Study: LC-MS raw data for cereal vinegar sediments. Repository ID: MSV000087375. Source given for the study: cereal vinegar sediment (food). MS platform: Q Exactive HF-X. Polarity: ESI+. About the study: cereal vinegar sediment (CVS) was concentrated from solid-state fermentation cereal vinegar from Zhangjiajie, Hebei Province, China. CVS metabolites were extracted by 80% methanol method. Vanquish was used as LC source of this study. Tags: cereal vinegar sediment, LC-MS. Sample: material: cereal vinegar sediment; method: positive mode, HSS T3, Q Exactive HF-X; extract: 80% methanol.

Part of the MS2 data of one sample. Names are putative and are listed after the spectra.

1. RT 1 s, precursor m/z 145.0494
(55.0186, 87) "C3H3O+ (loss of C3H6O3)"
(69.0343, 243) "C4H5O+ (loss of C2H4O3)"
(71.0499, 282) "C4H7O+ (loss of C2H2O3)"
(71.0915, 54)
(73.0290, 58) "C3H5O2+ (loss of C3H4O2)"
(79.0552, 58)
(81.0344, 105) "C5H5O+ (loss of CH2O2 + H2O)"
(83.0136, 82)
(85.0290, 294) "C4H5O2+ (loss of C2H4O2)"
(97.0291, 66) "C5H5O2+ (loss of CH4O2)"
(99.0447, 1000) "C5H7O2+ (loss of CH2O2)"
(127.0399, 352) "C6H7O3+ (loss of H2O)"
(145.0504, 300) "C6H9O4+ precursor"
2. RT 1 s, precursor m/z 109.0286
(53.0394, 459) "C4H5+ (loss of C2O2)"
(55.0186, 84) "C3H3O+ (loss of C3H2O)"
(67.0551, 570)
(79.0548, 71)
(81.0342, 1000) "C5H5O+ (loss of CO)"
(81.0705, 271)
(109.0290, 627) "C6H5O2+ precursor"
3. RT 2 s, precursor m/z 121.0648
(53.0394, 146) "C4H5+ (loss of C4H4O)"
(79.0552, 295) "C6H7+ (loss of C2H2O)"
(91.0550, 201) "C7H7+ (loss of CH2O)"
(93.0707, 502) "C7H9+ (loss of CO)"
(95.0501, 125) "C6H7O+ (loss of C2H2)"
(103.0550, 1000) "C8H7+ (loss of H2O)"
(105.0705, 217)
(121.0656, 808) "C8H9O+ precursor"
4. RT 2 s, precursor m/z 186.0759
(57.0708, 55) "C4H9+"
(69.0340, 43) "C4H5O+"
(71.0501, 44) "C4H7O+"
(72.0816, 95) "C4H10N+"
(84.0452, 70) "C4H6NO+"
(85.0292, 1000) "C4H5O2+"
(114.0554, 470) "C5H8NO2+ (loss of C3H4O2)"
(116.0712, 61) "C5H10NO2+ (loss of C3H2O2)"
(126.0558, 161) "C6H8NO2+ (loss of C2H4O2)"
(140.0711, 112) "C7H10NO2+ (loss of CH2O2)"
(140.1080, 53)
(140.1434, 316)
(144.0652, 46) "C6H10NO3+ (loss of C2H2O)"
(168.0663, 89) "C8H10NO3+ (loss of H2O)"
(186.0763, 313) "C8H12NO4+ precursor"
5. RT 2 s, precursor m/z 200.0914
(86.0972, 96) "C5H12N+"
(126.0923, 34)
(130.0500, 33)
(154.0867, 1000) "C8H12NO2+ (loss of CH2O2)"
(154.1595, 292)
(182.0814, 44) "C9H12NO3+ (loss of H2O)"
(200.0923, 320) "C9H14NO4+ precursor"
6. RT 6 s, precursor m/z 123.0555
(53.0396, 47) "C4H5+ (loss of C2H2N2O)"
(67.0550, 105) "C5H7+ (loss of CN2O)"
(79.0551, 280)
(81.0706, 167)
(82.0534, 1000)
(94.8953, 39)
(95.0499, 514)
(95.0862, 47)
(123.0559, 153) "C6H7N2O+ precursor"
7. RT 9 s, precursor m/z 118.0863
(55.0549, 159) "C4H7+ (loss of CH5NO2)"
(72.0816, 1000) "C4H10N+ (loss of CH2O2)"
(91.0550, 594)
8. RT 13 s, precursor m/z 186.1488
(69.0341, 47) "C4H5O+"
(72.0814, 47) "C4H10N+"
(81.0343, 84) "C5H5O+"
(84.0452, 67) "C4H6NO+"
(85.0292, 1000) "C4H5O2+"
(97.0290, 42) "C5H5O2+ (loss of C5H15N)"
(98.0604, 51) "C5H8NO+ (loss of C5H12O)"
(99.0445, 41) "C5H7O2+ (loss of C5H13N)"
(99.8717, 39)
(109.0290, 47)
(114.0556, 443) "C5H8NO2+ (loss of C5H12)"
(126.0559, 161)
(127.0399, 38)
(140.0710, 146)
(140.1441, 347) "C9H18N+ (loss of CH2O2)"
(144.0664, 57)
(145.0501, 68)
(158.0821, 57)
(168.0659, 52)
(186.1493, 307) "C10H20NO2+ precursor"
9. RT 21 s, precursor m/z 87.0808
(53.0030, 70)
(59.0500, 200) "C3H7O+ (loss of C2H4)"
(69.0343, 197)
(69.0707, 1000) "C5H9+ (loss of H2O)"
(87.0812, 215) "C5H11O+ precursor"
10. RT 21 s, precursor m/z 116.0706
(55.0188, 51) "C3H3O+ (loss of C2H7NO)"
(55.0550, 146) "C4H7+ (loss of CH3NO2)"
(57.0342, 54) "C3H5O+ (loss of C2H5NO)"
(60.0451, 88) "C2H6NO+ (loss of C3H4O)"
(69.0342, 59) "C4H5O+ (loss of CH5NO)"
(70.0660, 1000) "C4H8N+ (loss of CH2O2)"
(71.0498, 52) "C4H7O+ (loss of CH3NO)"
(72.0815, 108) "C4H10N+ (loss of CO2)"
(74.0608, 56) "C3H8NO+ (loss of C2H2O)"
(75.0268, 54)
(88.0763, 55) "C4H10NO+ (loss of CO)"
(98.0605, 106) "C5H8NO+ (loss of H2O)"
(116.0714, 348) "C5H10NO2+ precursor"
11. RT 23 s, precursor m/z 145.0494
(53.0393, 80) "C4H5+ (loss of C2H4O4)"
(57.0345, 66) "C3H5O+ (loss of C3H4O3)"
(69.0342, 262) "C4H5O+ (loss of C2H4O3)"
(71.0498, 259) "C4H7O+ (loss of C2H2O3)"
(74.0743, 39)
(79.8848, 36)
(81.0341, 89) "C5H5O+ (loss of CH2O2 + H2O)"
(83.0135, 84)
(85.0291, 332) "C4H5O2+ (loss of C2H4O2)"
(97.0290, 130) "C5H5O2+ (loss of CH4O2)"
(99.0447, 1000) "C5H7O2+ (loss of CH2O2)"
(109.0286, 42)
(117.0709, 57)
(127.0395, 340) "C6H7O3+ (loss of H2O)"
(127.8289, 45)
(145.0501, 337) "C6H9O4+ precursor"
12. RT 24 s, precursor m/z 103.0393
(53.0394, 188)
(57.0344, 647) "C3H5O+ (loss of CH2O2)"
(57.0708, 51)
(61.0293, 47) "C2H5O2+ (loss of C2H2O)"
(75.0450, 65) "C3H7O2+ (loss of CO)"
(85.0291, 996) "C4H5O2+ (loss of H2O)"
(95.0498, 119)
(103.0397, 1000) "C4H7O3+ precursor"
13. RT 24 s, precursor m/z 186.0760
(57.0347, 40)
(57.0706, 43) "C4H9+"
(69.0343, 68) "C4H5O+"
(72.0817, 78) "C4H10N+"
(84.0449, 75) "C4H6NO+"
(85.0292, 1000) "C4H5O2+"
(86.0970, 40)
(98.0607, 35)
(114.0557, 519) "C5H8NO2+ (loss of C3H4O2)"
(126.0556, 148) "C6H8NO2+ (loss of C2H4O2)"
(127.0397, 41) "C6H7O3+ (loss of C2H5NO)"
(140.0714, 94) "C7H10NO2+ (loss of CH2O2)"
(140.1440, 352)
(144.0660, 48) "C6H10NO3+ (loss of C2H2O)"
(145.0504, 63) "C6H9O4+ (loss of C2H3N)"
(158.0817, 66) "C7H12NO3+ (loss of CO)"
(168.0659, 70) "C8H10NO3+ (loss of H2O)"
(186.0766, 348) "C8H12NO4+ precursor"
14. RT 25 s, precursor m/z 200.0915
(86.0971, 83) "C5H12N+"
(88.0400, 35)
(126.0913, 37)
(130.0504, 40) "C5H8NO3+ (loss of C4H6O)"
(154.0868, 1000) "C8H12NO2+ (loss of CH2O2)"
(154.1593, 322)
(182.0822, 31)
(200.0920, 334) "C9H14NO4+ precursor"
15. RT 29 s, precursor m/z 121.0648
(65.0393, 194) "C5H5+ (loss of C3H4O)"
(79.0550, 291) "C6H7+ (loss of C2H2O)"
(91.0546, 225) "C7H7+ (loss of CH2O)"
(93.0704, 380) "C7H9+ (loss of CO)"
(103.0548, 1000) "C8H7+ (loss of H2O)"
(121.0655, 695) "C8H9O+ precursor"
16. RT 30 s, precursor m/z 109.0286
(53.0394, 453) "C4H5+ (loss of C2O2)"
(55.0187, 79) "C3H3O+ (loss of C3H2O)"
(55.0551, 50)
(67.0551, 461)
(79.0549, 64)
(80.0501, 31)
(81.0343, 1000) "C5H5O+ (loss of CO)"
(81.0707, 216)
(109.0291, 549) "C6H5O2+ precursor"
17. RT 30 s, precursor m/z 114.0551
(55.0187, 107) "C3H3O+ (loss of C2H5NO)"
(55.0552, 47) "C4H7+ (loss of CHNO2)"
(57.0344, 50) "C3H5O+ (loss of C2H3NO)"
(58.0298, 79) "C2H4NO+ (loss of C3H4O)"
(58.0659, 47) "C3H8N+ (loss of C2O2)"
(59.0500, 50) "C3H7O+ (loss of C2HNO)"
(68.0503, 475) "C4H6N+ (loss of CH2O2)"
(69.0344, 264) "C4H5O+ (loss of CH3NO)"
(69.0707, 222)
(70.0660, 147) "C4H8N+ (loss of CO2)"
(71.0136, 81) "C3H3O2+ (loss of C2H5N)"
(72.0452, 117) "C3H6NO+ (loss of C2H2O)"
(72.0817, 77)
(73.0292, 53) "C3H5O2+ (loss of C2H3N)"
(73.0476, 128)
(73.0655, 34)
(79.0550, 93)
(81.0706, 42)
(82.0661, 93)
(86.0607, 545) "C4H8NO+ (loss of CO)"
(87.0083, 44)
(87.0449, 66) "C4H7O2+ (loss of HCN)"
(91.0579, 103)
(96.0168, 28)
(96.0452, 83) "C5H6NO+ (loss of H2O)"
(96.0529, 40)
(96.0816, 90)
(97.0290, 111) "C5H5O2+ (loss of NH3)"
(97.0653, 74)
(97.0894, 352)
(114.0556, 1000) "C5H8NO2+ precursor"
18. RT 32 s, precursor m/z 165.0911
(55.0550, 174) "C4H7+"
(57.0342, 391) "C3H5O+"
(61.0289, 210) "C2H5O2+"
(67.0551, 166) "C5H7+ (loss of C5H6O2)"
(69.0344, 1000) "C4H5O+ (loss of C6H8O)"
(81.0340, 192) "C5H5O+ (loss of C5H8O)"
(81.0705, 442) "C6H9+ (loss of C4H4O2)"
(83.0497, 242) "C5H7O+ (loss of C5H6O)"
(85.0290, 355) "C4H5O2+ (loss of C6H8)"
(95.0861, 522) "C7H11+ (loss of C3H2O2)"
(99.0443, 233) "C5H7O2+ (loss of C5H6)"
(105.0698, 338) "C8H9+ (loss of C2H4O2)"
(107.0495, 176) "C7H7O+ (loss of C3H6O)"
(108.0445, 277)
(109.0649, 354) "C7H9O+ (loss of C3H4O)"
(109.1013, 510) "C8H13+ (loss of C2O2)"
(111.0443, 380) "C6H7O2+ (loss of C4H6)"
(119.0858, 395) "C9H11+ (loss of CH2O2)"
(121.0648, 234) "C8H9O+ (loss of C2H4O)"
(123.0444, 264) "C7H7O2+ (loss of C3H6)"
(123.0798, 350)
(129.0554, 269)
(137.0596, 651) "C8H9O2+ (loss of C2H4)"
(137.0712, 456)
(137.0962, 406) "C9H13O+ (loss of CO)"
(138.0551, 242)
(147.0439, 384)
(147.0800, 268)
(150.1031, 199)
(162.8619, 170)
(165.0906, 669) "C10H13O2+ precursor"

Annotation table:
1 (145.0494): Level 3: related to the [M+H-H2O]+ ion of Monomethyl glutaric acid, COC(=O)CCCC(=O)O, with +O (+15.9949 Da). That gives C6H9O4+. Likely change: an extra oxygen (hydroxylated or oxidized form). The formula is firmer than the structure.
2 (109.0286): Ion formula C6H5O2+; adduct and structure open.
Structure candidates, most likely first: 5-Hydroxymethyl-2-furancarboxaldehyde, O=Cc1ccc(CO)o1 as [M+H-H2O]+ (21%) | 1,4-benzoquinone, O=C1C=CC(=O)C=C1 as [M+H]+ (4%) | other (75%)
3 (121.0648): Ion formula C8H9O+; adduct and structure open. Likely class: Benzene and substituted derivatives.
4 (186.0759): Ion formula C8H12NO4+; adduct and structure open.
5 (200.0914): Ion formula C9H14NO4+; adduct and structure open. Likely class: Carboxylic acids and derivatives.
6 (123.0555): Ion formula C6H7N2O+; adduct and structure open.
7 (118.0863): Ion formula C5H12NO2+; adduct and structure open. Likely class: Carboxylic acids and derivatives.
8 (186.1488): Likely formula C10H19NO2 ([M+H]+, ion C10H20NO2+).
9 (87.0808): Likely formula C5H10O ([M+H]+, ion C5H11O+). Likely class: Organooxygen compounds.
Structure candidates for C5H10O [M+H]+, most likely first: 2-methyl-3-buten-2-ol, C=CC(C)(C)O (36%) | Cyclopentanol, OC1CCCC1 (8%) | 2-Pentanone, CCCC(C)=O (3%) | Isovaleraldehyde, CC(C)CC=O (3%) | 2-methylbutanal, CCC(C)C=O (3%) | other (47%)
10 (116.0706): Ion formula C5H10NO2+; adduct and structure open.
11 (145.0494): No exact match. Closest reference: Monomethyl glutaric acid, COC(=O)CCCC(=O)O ([M+H-H2O]+ 129.0546), shifted by +15.9949 (+O). Ion formula C6H9O4+. Suggests an extra oxygen (hydroxylated or oxidized form). Treat the relationship as a lead only.
12 (103.0393): Likely formula C4H6O3 ([M+H]+, ion C4H7O3+).
Structure candidates for C4H6O3 [M+H]+, most likely first: 2-Oxobutyric acid, CCC(=O)C(=O)O (12%) | 3-hydroxy-2-methoxyprop-2-enal, COC(C=O)=CO (10%) | Methyl pyruvate, COC(=O)C(C)=O (5%) | Acetoacetic acid, CC(=O)CC(=O)O (4%) | other (69%)
13 (186.0760): Ion formula C8H12NO4+; adduct and structure open.
14 (200.0915): Ion formula C9H14NO4+; adduct and structure open. Likely class: Carboxylic acids and derivatives.
15 (121.0648): Ion formula C8H9O+; adduct and structure open. Likely class: Benzene and substituted derivatives.
16 (109.0286): Ion formula C6H5O2+; adduct and structure open.
Structure candidates, most likely first: 5-Hydroxymethyl-2-furancarboxaldehyde, O=Cc1ccc(CO)o1 as [M+H-H2O]+ (21%) | 1,4-benzoquinone, O=C1C=CC(=O)C=C1 as [M+H]+ (4%) | other (75%)
17 (114.0551): Ion formula C5H8NO2+; adduct and structure open.
18 (165.0911): Ion formula C10H13O2+; adduct and structure open.
Structure candidates for C10H12O2 [M+H]+, most likely first: Eugenol, C=CCc1ccc(O)c(OC)c1 (16%) | Deca-2-ene-4,6-diyne-1,8-diol, CCC(O)C#CC#CC=CCO (3%) | other (81%)
